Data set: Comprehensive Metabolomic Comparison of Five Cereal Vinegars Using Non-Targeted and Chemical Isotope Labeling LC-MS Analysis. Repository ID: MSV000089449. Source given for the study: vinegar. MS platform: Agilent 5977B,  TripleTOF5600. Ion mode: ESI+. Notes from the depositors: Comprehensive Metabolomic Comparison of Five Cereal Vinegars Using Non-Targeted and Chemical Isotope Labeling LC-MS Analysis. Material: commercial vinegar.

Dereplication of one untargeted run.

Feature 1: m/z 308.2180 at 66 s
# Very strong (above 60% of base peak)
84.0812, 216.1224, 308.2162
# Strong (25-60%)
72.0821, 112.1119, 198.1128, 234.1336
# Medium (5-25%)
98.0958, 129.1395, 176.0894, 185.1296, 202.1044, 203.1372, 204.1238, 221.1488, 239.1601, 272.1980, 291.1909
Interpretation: Ion C13H30N3O5+, likely [M+H]+ of C13H29N3O5; structure open. Class: Organooxygen compounds. Confidence 0.94.
Fragment ions: 308.2162: precursor | 291.1909: C13H27N2O5+ loss of NH3 | 272.1980: C13H26N3O3+ loss of 2 H2O | 239.1601: C9H23N2O5+ loss of C4H7N | 234.1336: C10H20NO5+ loss of C3H10N2 | 221.1488: C9H21N2O4+ loss of C4H9NO | 216.1224: C10H18NO4+ loss of C3H12N2O | 204.1238: C9H18NO4+ | 198.1128: C10H16NO3+ | 129.1395: C7H17N2+ | 112.1119: C7H14N+ | 98.0958: C6H12N+ | 84.0812: C5H10N+

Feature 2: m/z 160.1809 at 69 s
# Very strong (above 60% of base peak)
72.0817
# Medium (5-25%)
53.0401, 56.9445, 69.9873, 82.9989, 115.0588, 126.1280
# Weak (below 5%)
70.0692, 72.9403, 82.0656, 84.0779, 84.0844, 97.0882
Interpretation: The ion is C8H22N3+. Confidence 1.00.
Fragment ions: 72.0817: C4H10N+ loss of C4H12N2

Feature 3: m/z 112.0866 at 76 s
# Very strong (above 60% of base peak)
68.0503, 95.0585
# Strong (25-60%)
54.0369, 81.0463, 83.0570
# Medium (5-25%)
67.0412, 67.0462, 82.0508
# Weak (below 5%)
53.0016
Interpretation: [M+H]+, C5H9N3, NCCc1c[nH]cn1, Histamine [level 2].
Fragment ions: 68.0503: C4H6N+ loss of CH4N2

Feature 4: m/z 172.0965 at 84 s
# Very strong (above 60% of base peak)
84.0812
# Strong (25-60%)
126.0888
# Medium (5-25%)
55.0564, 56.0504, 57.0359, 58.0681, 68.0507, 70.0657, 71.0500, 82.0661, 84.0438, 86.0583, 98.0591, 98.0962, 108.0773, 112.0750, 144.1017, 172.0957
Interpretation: Ion C8H14NO3+, likely [M+H]+ of C8H13NO3; structure open. Confidence 0.97.
Fragment ions: 172.0957: precursor | 144.1017: C7H14NO2+ loss of CO | 112.0750: C6H10NO+ loss of C2H4O2 | 98.0962: C6H12N+ loss of C2H2O3 | 84.0812: C5H10N+ loss of C3H4O3 | 84.0438: C4H6NO+ loss of C4H8O2 | 82.0661: C5H8N+ loss of C3H6O3 | 71.0500: C4H7O+ | 70.0657: C4H8N+ | 56.0504: C3H6N+

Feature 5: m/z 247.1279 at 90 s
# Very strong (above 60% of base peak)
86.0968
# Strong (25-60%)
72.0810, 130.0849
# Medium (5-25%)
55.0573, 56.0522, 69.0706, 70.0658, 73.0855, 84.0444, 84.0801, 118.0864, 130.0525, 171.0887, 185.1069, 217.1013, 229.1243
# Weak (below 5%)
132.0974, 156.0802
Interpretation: Ion C10H19N2O5+, likely [M+H]+ of C10H18N2O5; structure open. Confidence 0.99.
Fragment ions: 118.0864: C5H12NO2+ | 86.0968: C5H12N+ | 84.0801: C5H10N+ | 84.0444: C4H6NO+ | 72.0810: C4H10N+ | 70.0658: C4H8N+ | 69.0706: C5H9+

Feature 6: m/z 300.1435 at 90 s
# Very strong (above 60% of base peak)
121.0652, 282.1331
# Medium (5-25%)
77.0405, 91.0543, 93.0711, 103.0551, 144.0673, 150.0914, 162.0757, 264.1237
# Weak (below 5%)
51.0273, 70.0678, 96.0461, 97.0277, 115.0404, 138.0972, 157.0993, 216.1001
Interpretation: Ion C14H22NO6+, likely [M+H]+ of C14H21NO6; structure open. Confidence 0.96.
Chance of each structure for C14H21NO6 [M+H]+: 0.06 Oc1ccc(CCNCC2(O)OCC(O)C(O)C2O)cc1 (in silico) | 0.05 OCC1OC(O)(CNCCc2ccc(O)cc2)C(O)C1O (in silico) | 0.89 not listed
Fragment ions: 282.1331: C14H20NO5+ loss of H2O | 264.1237: C14H18NO4+ loss of 2 H2O | 162.0757: C6H12NO4+ | 150.0914: C9H12NO+ | 121.0652: C8H9O+ | 103.0551: C8H7+ | 93.0711: C7H9+ | 91.0543: C7H7+

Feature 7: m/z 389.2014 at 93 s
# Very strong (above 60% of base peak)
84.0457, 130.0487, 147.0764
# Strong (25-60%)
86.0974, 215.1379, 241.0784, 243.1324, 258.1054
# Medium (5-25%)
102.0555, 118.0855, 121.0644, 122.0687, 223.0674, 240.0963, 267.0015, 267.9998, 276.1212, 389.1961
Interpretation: Ion C16H29N4O7+, likely [M+H]+ of C16H28N4O7; structure open. Confidence 0.97.
Chance of each structure for C16H28N4O7 [M+H]+: 0.08 Leu-Glu-Gln, CC(C)CC(N)C(=O)NC(CCC(=O)O)C(=O)NC(CCC(N)=O)C(=O)O | 0.06 Ile-Glu-Gln, CCC(C)C(N)C(=O)NC(CCC(=O)O)C(=O)NC(CCC(N)=O)C(=O)O | 0.86 not listed
Fragment ions: 241.0784: C5H13N4O7+ | 223.0674: C5H11N4O6+ | 215.1379: C10H19N2O3+ | 147.0764: C5H11N2O3+ | 121.0644: C8H9O+ | 102.0555: C4H8NO2+ | 86.0974: C5H12N+

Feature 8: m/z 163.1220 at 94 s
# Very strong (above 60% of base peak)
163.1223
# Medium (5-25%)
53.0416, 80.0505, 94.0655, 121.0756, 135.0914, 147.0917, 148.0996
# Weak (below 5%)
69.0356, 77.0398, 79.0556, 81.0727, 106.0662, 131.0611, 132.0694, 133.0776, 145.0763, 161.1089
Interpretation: Ion C10H15N2+, likely [M+H]+ of C10H14N2; structure open. Confidence 0.99.
Fragment ions: 163.1223: precursor | 148.0996: C9H12N2+• | 147.0917: C9H11N2+ loss of CH4 | 135.0914: C8H11N2+ loss of C2H4 | 121.0756: C7H9N2+ loss of C3H6 | 106.0662: C7H8N+ loss of C3H7N | 94.0655: C6H8N+ loss of C4H7N | 80.0505: C5H6N+ loss of C5H9N | 77.0398: C6H5+ loss of C4H10N2

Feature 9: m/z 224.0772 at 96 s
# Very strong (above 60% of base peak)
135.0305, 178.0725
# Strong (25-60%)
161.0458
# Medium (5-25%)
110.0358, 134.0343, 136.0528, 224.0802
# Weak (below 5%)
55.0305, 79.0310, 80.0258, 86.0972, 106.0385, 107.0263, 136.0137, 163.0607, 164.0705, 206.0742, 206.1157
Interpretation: Ion C8H10N5O3+, likely [M+H]+ of C8H9N5O3; structure open. Confidence 1.00.
Chance of each structure for C8H9N5O3 [M+H]+: 0.34 2-[(6-oxo-1,7-dihydropurin-2-yl)amino]propanoic acid, CC(Nc1nc2nc[nH]c2c(=O)[nH]1)C(=O)O | 0.04 CC1(O)Nc2nc3nc[nH]c3c(=O)n2C1O | 0.62 not listed
Fragment ions: 224.0802: precursor | 178.0725: C7H8N5O+ loss of CH2O2 | 161.0458: C7H5N4O+ loss of CH5NO2 | 135.0305: C5H3N4O+ loss of C3H7NO2 | 134.0343: C6H4N3O+ loss of C2H6N2O2 | 110.0358: C4H4N3O+

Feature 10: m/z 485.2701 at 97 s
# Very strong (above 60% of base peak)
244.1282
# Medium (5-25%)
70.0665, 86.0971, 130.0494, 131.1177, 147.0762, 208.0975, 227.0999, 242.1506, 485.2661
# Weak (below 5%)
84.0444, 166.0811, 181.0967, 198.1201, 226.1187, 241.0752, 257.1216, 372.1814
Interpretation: The ion is C21H37N6O7+. Class: Polypeptides. Confidence 1.00.
Fragment ions: 242.1506: C11H20N3O3+ | 227.0999: C5H15N4O6+ | 226.1187: C10H16N3O3+ | 208.0975: C11H14NO3+ | 147.0762: C5H11N2O3+ | 131.1177: C6H15N2O+ | 130.0494: C5H8NO3+ | 86.0971: C5H12N+

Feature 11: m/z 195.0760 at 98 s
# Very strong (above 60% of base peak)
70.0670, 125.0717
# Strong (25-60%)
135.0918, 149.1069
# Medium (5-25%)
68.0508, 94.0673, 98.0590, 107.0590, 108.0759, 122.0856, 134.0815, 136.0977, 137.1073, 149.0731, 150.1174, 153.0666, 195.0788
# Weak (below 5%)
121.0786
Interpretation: The ion is C9H11N2O3+. This ion alone may not settle the call. Confidence 0.98.
Fragment ions: 195.0788: precursor | 153.0666: C7H9N2O2+ loss of C2H2O | 125.0717: C6H9N2O+ loss of C3H2O2

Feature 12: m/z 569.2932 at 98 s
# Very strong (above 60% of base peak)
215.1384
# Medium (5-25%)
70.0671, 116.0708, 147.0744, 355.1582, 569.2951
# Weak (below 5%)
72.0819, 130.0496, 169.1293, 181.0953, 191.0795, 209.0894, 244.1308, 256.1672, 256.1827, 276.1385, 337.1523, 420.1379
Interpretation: Ion C25H41N6O9+, likely [M+H]+ of C25H40N6O9; structure open. Confidence 0.97.
Fragment ions: 569.2951: precursor | 355.1582: C10H23N6O8+ | 215.1384: C10H19N2O3+ | 116.0708: C5H10NO2+
